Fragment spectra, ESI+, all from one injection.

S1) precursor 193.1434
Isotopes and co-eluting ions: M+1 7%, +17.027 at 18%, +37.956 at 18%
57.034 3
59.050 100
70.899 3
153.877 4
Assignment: Composition C9H21O4+; not identified further. Retention 401 s. CE 35.
Structure candidates for C9H20O4 [M+H]+, most likely first: 3-[3-(3-hydroxypropoxy)propoxy]propan-1-ol, OCCCOCCCOCCCO (0.13) | CC(CO)OCCCOCCCO (in silico) (0.07) | CCOCCC(OCC)OCCO (in silico) (0.04) | 1-[2-(2-hydroxypropoxy)propoxy]propan-2-ol, CC(O)COCC(C)OCC(C)O (0.03) | not listed (0.73)
Assigned peaks: 59.050 C3H7O+

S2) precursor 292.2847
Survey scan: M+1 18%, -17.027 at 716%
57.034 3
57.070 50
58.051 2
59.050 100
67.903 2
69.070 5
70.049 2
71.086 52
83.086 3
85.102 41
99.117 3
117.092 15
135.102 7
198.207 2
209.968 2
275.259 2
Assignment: Likely formula C16H34O3 ([M+NH4]+, ion C16H38NO3+). Retention 402 s. CE 35.
Assigned peaks: 57.070 C4H9+ | 59.050 C3H7O+ | 69.070 C5H9+ | 71.086 C5H11+ | 85.102 C6H13+ | 117.092 C6H13O2+ | 135.102 C6H15O3+

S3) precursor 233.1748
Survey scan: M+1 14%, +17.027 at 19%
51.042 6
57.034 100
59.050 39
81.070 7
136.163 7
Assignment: Composition C12H25O4+; not identified further. Retention 402 s. CE 35.
Structure candidates, most likely first: C=CCOCC(C)OCC(C)OCC(C)O as [M+H]+ (0.05) | Tetrapropylene glycol, CC(O)COC(C)COC(C)COC(C)CO as [M+H-H2O]+ (0.05) | not listed (0.90)
Assigned peaks: 57.034 C3H5O+ | 59.050 C3H7O+ | 81.070 C6H9+

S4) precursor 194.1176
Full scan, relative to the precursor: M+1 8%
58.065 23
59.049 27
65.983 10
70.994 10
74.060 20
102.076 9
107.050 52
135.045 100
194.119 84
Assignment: Composition C11H16NO2+; not identified further. Retention 399 s. CE 35.
Structure candidates for C11H16NO2 [M]+, most likely first: (4-carboxyphenyl)methyl-trimethylazanium, C[N+](C)(C)Cc1ccc(C(=O)O)cc1 (0.33) | not listed (0.67)
Assigned peaks: 58.065 C3H8N+ | 59.049 C3H7O+ | 74.060 C3H8NO+ | 107.050 C7H7O+ loss of C4H9NO | 135.045 C8H7O2+ loss of C3H9N | 194.119 C11H16NO2+ precursor

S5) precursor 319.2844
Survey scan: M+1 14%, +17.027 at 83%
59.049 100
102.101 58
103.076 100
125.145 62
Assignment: Composition C18H39O4+; not identified further. Retention 399 s. CE 35.
Structure candidates for C18H38O4 [M+H]+, most likely first: 1-[2-[2-(2-methoxyethoxy)ethoxy]ethoxy]undecane, CCCCCCCCCCCOCCOCCOCCOC (0.37) | not listed (0.63)
Assigned peaks: 59.049 C3H7O+ | 103.076 C5H11O2+

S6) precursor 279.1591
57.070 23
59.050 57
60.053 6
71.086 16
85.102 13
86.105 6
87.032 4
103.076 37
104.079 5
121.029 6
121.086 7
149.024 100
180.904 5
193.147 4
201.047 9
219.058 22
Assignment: Composition C16H23O4+; not identified further. Class: Benzene and substituted derivatives. Retention 397 s. CE 35.
Structure candidates for C16H22O4 [M+H]+, most likely first: Octyl hydrogen phthalate, CCCCCCCCOC(=O)c1ccccc1C(=O)O (0.15) | Dibutyl phthalate, CCCCOC(=O)c1ccccc1C(=O)OCCCC (0.06) | Diisobutyl phthalate, CC(C)COC(=O)c1ccccc1C(=O)OCC(C)C (0.05) | not listed (0.74)
Assigned peaks: 57.070 C4H9+ | 59.050 C3H7O+ | 71.086 C5H11+ | 85.102 C6H13+ | 103.076 C5H11O2+ | 121.029 C7H5O2+ | 121.086 C5H13O3+ | 149.024 C8H5O3+

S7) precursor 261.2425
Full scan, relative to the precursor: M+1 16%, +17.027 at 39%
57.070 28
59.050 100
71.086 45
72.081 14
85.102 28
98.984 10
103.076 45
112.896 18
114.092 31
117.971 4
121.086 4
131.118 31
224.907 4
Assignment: Likely formula C15H32O3 ([M+H]+, ion C15H33O3+). Class: Organooxygen compounds. Retention 405 s. CE 35.
Structure candidates for C15H32O3 [M+H]+, most likely first: 1-[2-(2-methoxyethoxy)ethoxy]decane, CCCCCCCCCCOCCOCCOC (0.45) | not listed (0.55)
Assigned peaks: 57.070 C4H9+ | 59.050 C3H7O+ | 71.086 C5H11+ | 85.102 C6H13+ | 103.076 C5H11O2+ | 121.086 C5H13O3+

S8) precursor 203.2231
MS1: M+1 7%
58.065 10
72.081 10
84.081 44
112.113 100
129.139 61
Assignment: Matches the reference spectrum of Spermine. Formula C10H26N4, ion [M+H]+, structure NCCCNCCCCNCCCN. Compound class: Organic nitrogen compounds / Organonitrogen compounds. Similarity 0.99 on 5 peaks. Retention 406 s. CE 35.
Assigned peaks: 58.065 C3H8N+ | 72.081 C4H10N+ | 84.081 C5H10N+ | 129.139 C7H17N2+ from *CCCCNCCCN

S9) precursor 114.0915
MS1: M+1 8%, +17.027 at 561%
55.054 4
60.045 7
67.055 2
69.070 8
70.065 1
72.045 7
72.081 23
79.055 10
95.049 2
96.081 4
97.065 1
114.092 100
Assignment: Composition C6H12NO+; not identified further. Retention 403 s. CE 35.
Assigned peaks: 55.054 C4H7+ loss of C2H5NO | 60.045 C2H6NO+ loss of C4H6 | 67.055 C5H7+ loss of CH5NO | 69.070 C5H9+ loss of CH3NO | 70.065 C4H8N+ loss of C2H4O | 72.045 C3H6NO+ loss of C3H6 | 72.081 C4H10N+ loss of C2H2O | 79.055 C6H7+ loss of H2O + NH3 | 96.081 C6H10N+ loss of H2O | 97.065 C6H9O+ loss of NH3 | 114.092 C6H12NO+ precursor

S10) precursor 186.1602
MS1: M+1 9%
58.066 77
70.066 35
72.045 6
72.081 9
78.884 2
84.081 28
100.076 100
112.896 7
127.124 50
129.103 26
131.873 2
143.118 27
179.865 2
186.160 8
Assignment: Likely formula C9H19N3O ([M+H]+, ion C9H20N3O+). Retention 407 s. CE 35.
Assigned peaks: 58.066 C3H8N+ | 70.066 C4H8N+ | 72.045 C3H6NO+ | 72.081 C4H10N+ | 84.081 C5H10N+ | 100.076 C5H10NO+ loss of C4H10N2 | 127.124 C7H15N2+ loss of C2H5NO | 129.103 C6H13N2O+ loss of C3H7N | 143.118 C7H15N2O+ loss of C2H5N | 186.160 C9H20N3O+ precursor

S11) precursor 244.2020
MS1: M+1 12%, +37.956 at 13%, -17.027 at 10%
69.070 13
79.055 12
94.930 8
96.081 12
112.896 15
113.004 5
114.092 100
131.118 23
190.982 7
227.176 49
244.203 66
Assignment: Composition C12H26N3O2+; not identified further. Retention 398 s. CE 35.
Assigned peaks: 69.070 C5H9+ | 79.055 C6H7+ | 96.081 C6H10N+ | 114.092 C6H12NO+ | 131.118 C6H15N2O+ | 227.176 C12H23N2O2+ loss of NH3 | 244.203 C12H26N3O2+ precursor

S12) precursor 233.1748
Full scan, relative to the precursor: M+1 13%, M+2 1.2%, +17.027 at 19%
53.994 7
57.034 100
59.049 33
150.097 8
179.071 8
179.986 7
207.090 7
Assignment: Composition C12H25O4+; not identified further. Retention 408 s. CE 35.
Assigned peaks: 57.034 C3H5O+ | 59.049 C3H7O+

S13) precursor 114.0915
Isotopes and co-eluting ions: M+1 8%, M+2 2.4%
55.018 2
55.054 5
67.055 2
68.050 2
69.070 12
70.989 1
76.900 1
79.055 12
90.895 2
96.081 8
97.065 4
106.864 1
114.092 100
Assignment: Composition C6H12NO+; not identified further. Retention 396 s. CE 35.
Assigned peaks: 55.018 C3H3O+ loss of C3H9N | 55.054 C4H7+ loss of C2H5NO | 67.055 C5H7+ loss of CH5NO | 68.050 C4H6N+ loss of C2H6O | 69.070 C5H9+ loss of CH3NO | 79.055 C6H7+ loss of H2O + NH3 | 96.081 C6H10N+ loss of H2O | 97.065 C6H9O+ loss of NH3 | 114.092 C6H12NO+ precursor

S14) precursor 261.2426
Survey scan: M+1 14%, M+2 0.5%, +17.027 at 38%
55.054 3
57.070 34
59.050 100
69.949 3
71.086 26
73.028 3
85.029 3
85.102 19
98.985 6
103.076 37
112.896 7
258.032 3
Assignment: Likely formula C15H32O3 ([M+H]+, ion C15H33O3+). Class: Organooxygen compounds. Retention 400 s. CE 35.
Structure candidates for C15H32O3 [M+H]+, most likely first: 1-[2-(2-methoxyethoxy)ethoxy]decane, CCCCCCCCCCOCCOCCOC (0.45) | not listed (0.55)
Assigned peaks: 57.070 C4H9+ | 59.050 C3H7O+ | 71.086 C5H11+ | 85.102 C6H13+ | 103.076 C5H11O2+

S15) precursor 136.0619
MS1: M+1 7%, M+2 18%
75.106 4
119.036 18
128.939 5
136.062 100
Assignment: Composition C5H6N5+; not identified further. Retention 404 s. CE 35.
Assigned peaks: 119.036 C5H3N4+ loss of NH3 | 136.062 C5H6N5+ precursor

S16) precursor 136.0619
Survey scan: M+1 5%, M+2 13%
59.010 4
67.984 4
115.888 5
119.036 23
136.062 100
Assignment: Composition C5H6N5+; not identified further. Possibly formed in the source. Retention 398 s. CE 35.
Assigned peaks: 119.036 C5H3N4+ loss of NH3 | 136.062 C5H6N5+ precursor

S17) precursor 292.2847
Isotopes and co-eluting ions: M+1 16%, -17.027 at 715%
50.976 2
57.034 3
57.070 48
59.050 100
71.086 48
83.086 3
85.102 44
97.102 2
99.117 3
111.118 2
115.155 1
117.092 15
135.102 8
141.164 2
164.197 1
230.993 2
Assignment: Likely formula C16H34O3 ([M+NH4]+, ion C16H38NO3+). Retention 397 s. CE 35.
Assigned peaks: 57.070 C4H9+ | 59.050 C3H7O+ | 71.086 C5H11+ | 85.102 C6H13+ | 117.092 C6H13O2+ | 135.102 C6H15O3+

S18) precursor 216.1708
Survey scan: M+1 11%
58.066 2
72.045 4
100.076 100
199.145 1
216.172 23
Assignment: Composition C10H22N3O2+; not identified further. Retention 400 s. CE 35.
Assigned peaks: 100.076 C5H10NO+ | 216.172 C10H22N3O2+ precursor

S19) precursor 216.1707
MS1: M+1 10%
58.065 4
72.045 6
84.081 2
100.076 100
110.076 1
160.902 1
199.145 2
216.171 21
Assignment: Composition C10H22N3O2+; not identified further. Retention 405 s. CE 35.
Assigned peaks: 72.045 C3H6NO+ | 100.076 C5H10NO+ | 216.171 C10H22N3O2+ precursor

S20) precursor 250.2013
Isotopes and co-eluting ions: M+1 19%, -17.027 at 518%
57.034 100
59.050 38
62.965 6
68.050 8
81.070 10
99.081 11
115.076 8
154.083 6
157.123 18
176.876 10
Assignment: Ion formula probably C12H28NO4+. Retention 403 s. CE 35.
Assigned peaks: 57.034 C3H5O+ | 59.050 C3H7O+ | 81.070 C6H9+ | 99.081 C6H11O+ | 115.076 C6H11O2+ | 157.123 C9H17O2+ loss of C3H11NO2

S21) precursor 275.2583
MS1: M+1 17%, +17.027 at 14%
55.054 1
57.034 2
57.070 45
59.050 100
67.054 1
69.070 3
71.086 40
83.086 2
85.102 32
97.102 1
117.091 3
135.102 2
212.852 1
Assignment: Likely formula C16H34O3 ([M+H]+, ion C16H35O3+). Retention 407 s. CE 35.
Structure candidates for C16H34O3 [M+H]+, most likely first: 1-(1-decoxypropan-2-yloxy)propan-2-ol, CCCCCCCCCCOCC(C)OCC(C)O (0.11) | CC(C)CCCC(C)CCOCC(C)OCC(C)O (in silico) (0.08) | not listed (0.81)
Assigned peaks: 57.070 C4H9+ | 59.050 C3H7O+ | 71.086 C5H11+ | 85.102 C6H13+

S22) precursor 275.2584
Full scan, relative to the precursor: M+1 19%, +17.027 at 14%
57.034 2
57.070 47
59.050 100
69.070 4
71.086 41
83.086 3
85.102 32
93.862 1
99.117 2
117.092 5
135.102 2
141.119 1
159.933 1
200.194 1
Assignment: Likely formula C16H34O3 ([M+H]+, ion C16H35O3+). Retention 402 s. CE 35.
Structure candidates for C16H34O3 [M+H]+, most likely first: 1-(1-decoxypropan-2-yloxy)propan-2-ol, CCCCCCCCCCOCC(C)OCC(C)O (0.11) | CC(C)CCCC(C)CCOCC(C)OCC(C)O (in silico) (0.08) | not listed (0.81)
Assigned peaks: 57.070 C4H9+ | 59.050 C3H7O+ | 71.086 C5H11+ | 85.102 C6H13+ | 117.092 C6H13O2+

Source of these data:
Organism: Vibrio cholerae
Instrument: Thermo Fusion Orbitrap
Study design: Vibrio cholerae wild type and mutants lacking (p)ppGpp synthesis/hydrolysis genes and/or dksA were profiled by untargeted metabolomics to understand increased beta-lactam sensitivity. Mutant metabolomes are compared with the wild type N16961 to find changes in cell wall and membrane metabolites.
Material: bacterial cells
Method: hilic pos
Strain: N16961 background
Run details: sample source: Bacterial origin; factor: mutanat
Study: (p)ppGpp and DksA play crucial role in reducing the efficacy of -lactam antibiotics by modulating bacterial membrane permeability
